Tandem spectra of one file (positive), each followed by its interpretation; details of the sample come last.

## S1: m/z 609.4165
{"peaks": {"81.0703": [13, "C6H9+"], "83.0858": [11, "C6H11+"], "93.0701": [11, "C7H9+"], "95.0857": [18, "C7H11+"], "105.0702": [14, "C8H9+"], "107.0857": [18, "C8H11+"], "109.1014": [16, "C8H13+"], "119.0857": [15, "C9H11+"], "121.1013": 15, "133.1013": 12, "145.1016": [11, "C11H13+"], "147.1174": [12, "C11H15+"], "591.4066": [25, "C38H55O5+ loss of H2O"], "609.4177": [100, "C38H57O6+ precursor"]}}
Which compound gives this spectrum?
The ion is C38H57O6+. (p = 0.98). Observed at 6.5 min.

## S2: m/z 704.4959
{"peaks": {"81.0701": [26, "C6H9+"], "83.0859": [25, "C6H11+"], "93.0699": [21, "C7H9+"], "95.0856": [24, "C7H11+"], "97.1015": [71, "C7H13+"], "107.0860": [38, "C8H11+"], "109.1013": [22, "C8H13+"], "125.0964": 84, "189.1127": [67, "C9H17O4+"], "227.1286": [100, "C12H19O4+"], "397.2227": 37, "415.2336": [29, "C21H35O8+"], "481.3553": [30, "C28H49O6+"], "651.4441": 31}}
Annotation?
Likely formula C37H66O11 ([M+NH4]+, ion C37H70NO11+). (p = 0.99). Observed at 6.8 min.

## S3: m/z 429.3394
{"peaks": {"81.0702": [47, "C6H9+"], "85.0650": [34, "C5H9O+"], "93.0701": [48, "C7H9+"], "95.0857": [77, "C7H11+"], "105.0701": [33, "C8H9+"], "107.0857": [81, "C8H11+"], "109.1014": [85, "C8H13+"], "119.0858": [40, "C9H11+"], "121.1014": 57, "125.0963": 100, "133.1015": 37, "147.1170": [42, "C11H15+"], "149.1328": [38, "C11H17+"], "189.1279": [33, "C13H17O+"]}}
Annotation?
Formula only (level 4): ion C28H45O3+; adduct uncertain. Observed at 6.9 min.

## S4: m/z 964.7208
{"peaks": {"83.0858": 3, "85.1015": [33, "C6H13+"], "87.0443": [23, "C4H7O2+"], "89.0599": [100, "C4H9O2+"], "97.1014": [7, "C7H13+"], "99.1171": [5, "C7H15+"], "111.1170": [5, "C8H15+"], "113.0599": [5, "C6H9O2+"], "117.0912": [24, "C6H13O2+"], "129.0916": [4, "C7H13O2+"], "133.0862": 24, "177.1126": [10, "C8H17O4+"], "257.2483": [10, "C16H33O2+"], "301.2749": [5, "C18H37O3+"]}}
Which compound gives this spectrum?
Likely formula C48H98O17 ([M+NH4]+, ion C48H102NO17+). (p = 0.91). Observed at 7.2 min.
Candidates for C48H98O17 [M+NH4]+, with the chance of each: CCCCCCCCCCCCCCCCOCCOCCOCCOCCOCCOCCOCCOCCOCCOCCOCCOCCOCCOCCOCCOCCO: 30%; other: 70%

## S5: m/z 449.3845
{"peaks": {"81.0703": 3, "83.0858": 3, "85.1015": [26, "C6H13+"], "87.0443": [12, "C4H7O2+"], "87.0809": 2, "89.0600": 100, "97.1016": [5, "C7H13+"], "107.0706": 3, "111.1174": 3, "131.1069": [11, "C7H15O2+"], "147.1021": 2, "257.2481": [5, "C16H33O2+ loss of C9H20O4"], "315.2905": [4, "C19H39O3+ loss of C6H14O3"]}}
What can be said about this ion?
Likely formula C25H52O6 ([M+H]+, ion C25H53O6+). (p = 0.91). Observed at 7.5 min.

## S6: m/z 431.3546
{"peaks": {"81.0702": [100, "C6H9+"], "93.0700": [38, "C7H9+"], "95.0857": [66, "C7H11+"], "107.0858": [34, "C8H11+"], "109.1014": [46, "C8H13+"], "119.0858": [22, "C9H11+"], "121.1017": 35, "123.0806": 28, "123.1169": [23, "C9H15+"], "125.0962": 33, "133.1018": 26, "135.1166": [25, "C10H15+"], "147.1170": [22, "C11H15+"], "149.1329": [21, "C11H17+"]}}
What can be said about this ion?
The ion is C28H47O3+. (p = 0.98). Observed at 7.5 min.

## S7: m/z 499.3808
{"peaks": {"81.0704": [22, "C6H9+"], "95.0857": [27, "C7H11+"], "105.0701": [16, "C8H9+"], "107.0857": [17, "C8H11+"], "109.1014": [17, "C8H13+"], "119.0860": [16, "C9H11+"], "121.1017": 16, "133.1015": 26, "175.1487": [55, "C13H19+"], "189.1643": [100, "C14H21+"], "191.1799": [57, "C14H23+"], "379.3372": [16, "C28H43+ loss of C4H8O4"], "439.3582": [21, "C30H47O2+ loss of C2H4O2"], "499.3794": [90, "C32H51O4+ precursor"]}}
Best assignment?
The ion is C32H51O4+. Class: Prenol lipids. (p = 1.00). Observed at 7.5 min.

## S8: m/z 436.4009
{"peaks": {"83.0859": [5, "C6H11+"], "85.1015": [66, "C6H13+"], "87.0443": [14, "C4H7O2+"], "89.0600": 100, "97.1016": [9, "C7H13+"], "99.1169": [6, "C7H15+"], "111.1172": 4, "117.0912": [11, "C6H13O2+"], "131.1071": [17, "C7H15O2+"], "147.1027": [4, "C7H15O3+"], "227.2378": [5, "C15H31O+"], "285.2793": 20, "343.3203": [10, "C21H43O3+ loss of C3H11NO2"], "419.3721": [17, "C24H51O5+ loss of NH3"]}}
Best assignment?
Likely formula C24H50O5 ([M+NH4]+, ion C24H54NO5+). (p = 0.98). Observed at 7.9 min.
Candidates for C24H50O5 [M+NH4]+, with the chance of each: CCCCCCCCCCCCCCOCC(C)OCC(C)OCCOCCO: 32%; other: 68%

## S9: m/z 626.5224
{"peaks": {"83.0858": [17, "C6H11+"], "85.1015": [72, "C6H13+"], "87.0443": [14, "C4H7O2+"], "89.0599": 100, "97.1014": [23, "C7H13+"], "99.1170": [8, "C7H15+"], "111.1170": [14, "C8H15+"], "117.0912": [26, "C6H13O2+"], "131.1069": [7, "C7H15O2+"], "133.0861": 21, "177.1129": 8, "241.2530": [8, "C16H33O+"], "285.2798": [10, "C18H37O2+"], "329.3061": [18, "C20H41O3+"]}}
Identity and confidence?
Likely formula C33H68O9 ([M+NH4]+, ion C33H72NO9+). Class: Organooxygen compounds. (p = 0.99). Observed at 7.9 min.

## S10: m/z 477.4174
{"peaks": {"81.0703": [4, "C6H9+"], "83.0858": [8, "C6H11+"], "85.1015": [36, "C6H13+"], "87.0442": [11, "C4H7O2+"], "89.0600": 100, "95.0856": [5, "C7H11+"], "97.1013": [6, "C7H13+"], "99.1172": 3, "111.1171": 4, "131.1071": [12, "C7H15O2+"], "147.1017": 3, "221.1154": 4, "285.2794": [4, "C18H37O2+ loss of C9H20O4"], "343.3219": 3}}
Best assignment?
Likely formula C27H56O6 ([M+H]+, ion C27H57O6+). Class: Organooxygen compounds. (p = 0.94). Observed at 8.1 min.
Candidates for C27H56O6 [M+H]+, with the chance of each: CCCCCCCCCCCCCCOCC(C)OCC(C)OCC(C)OCCOCCO: 16%; CCCCCCCCCCCCOCC(C)OCC(C)OCC(C)OCC(C)OCC(C)O (in silico): 9%; CCCCCCCCCCCCOC(C)COC(C)COC(C)COC(C)COC(C)CO: 7%; other: 68%

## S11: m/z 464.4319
{"peaks": {"83.0857": [7, "C6H11+"], "85.1015": [100, "C6H13+"], "89.0600": 10, "97.1012": [7, "C7H13+"], "99.1170": [11, "C7H15+"], "111.1169": [5, "C8H15+"], "113.1326": [4, "C8H17+"], "117.0913": [22, "C6H13O2+"], "127.1479": 3, "141.1642": [5, "C10H21+"], "197.2265": [5, "C14H29+"], "255.2689": [11, "C17H35O+"], "313.3110": 14, "447.4053": [11, "C26H55O5+ loss of NH3"]}}
What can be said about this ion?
Likely formula C26H54O5 ([M+NH4]+, ion C26H58NO5+). Class: Organooxygen compounds. (p = 0.97). Observed at 8.5 min.
Candidates for C26H54O5 [M+NH4]+, with the chance of each: CCCCCCCCCCCCCCOCC(C)OCC(C)OCC(C)OCC(C)O (in silico): 19%; other: 81%

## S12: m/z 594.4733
{"peaks": {"125.0960": 34, "133.1014": 16, "135.0806": 16, "139.1120": [21, "C9H15O+"], "145.1013": [15, "C11H13+"], "149.0966": [37, "C10H13O+"], "151.1120": [31, "C10H15O+"], "153.0912": [28, "C9H13O2+"], "165.0917": [14, "C10H13O2+"], "167.1069": [69, "C10H15O2+"], "183.1016": [26, "C10H15O3+"], "195.1017": [100, "C11H15O3+"], "277.1805": [25, "C17H25O3+"], "295.1921": [21, "C17H27O4+"]}}
What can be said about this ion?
Likely formula C35H60O6 ([M+NH4]+, ion C35H64NO6+). (p = 0.94). Observed at 8.6 min.

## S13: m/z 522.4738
{"peaks": {"76.9391": 4, "83.0858": [13, "C6H11+"], "85.1015": [100, "C6H13+"], "97.1011": [9, "C7H13+"], "99.1166": [6, "C7H15+"], "111.1167": [6, "C8H15+"], "113.1329": [5, "C8H17+"], "117.0911": [25, "C6H13O2+"], "175.1339": [8, "C9H19O3+"], "196.9657": 4, "197.2267": [5, "C14H29+"], "238.7712": 5, "255.2679": [12, "C17H35O+"], "313.3109": 23}}
Best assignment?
Likely formula C29H60O6 ([M+NH4]+, ion C29H64NO6+). Class: Organooxygen compounds. (p = 0.93). Observed at 8.6 min.
Candidates for C29H60O6 [M+NH4]+, with the chance of each: CCCCCCCCCCCCCCOCC(C)OCC(C)OCC(C)OCC(C)OCC(C)O (in silico): 21%; other: 79%

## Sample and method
Study organism: Homo sapiens
Instrument: Q Exactive
Preparation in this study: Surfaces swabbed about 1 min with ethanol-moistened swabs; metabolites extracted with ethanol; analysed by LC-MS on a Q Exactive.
Material: surface swab
Setting: house
Extract: ethanol
Study: Homechem LCMS data
MassIVE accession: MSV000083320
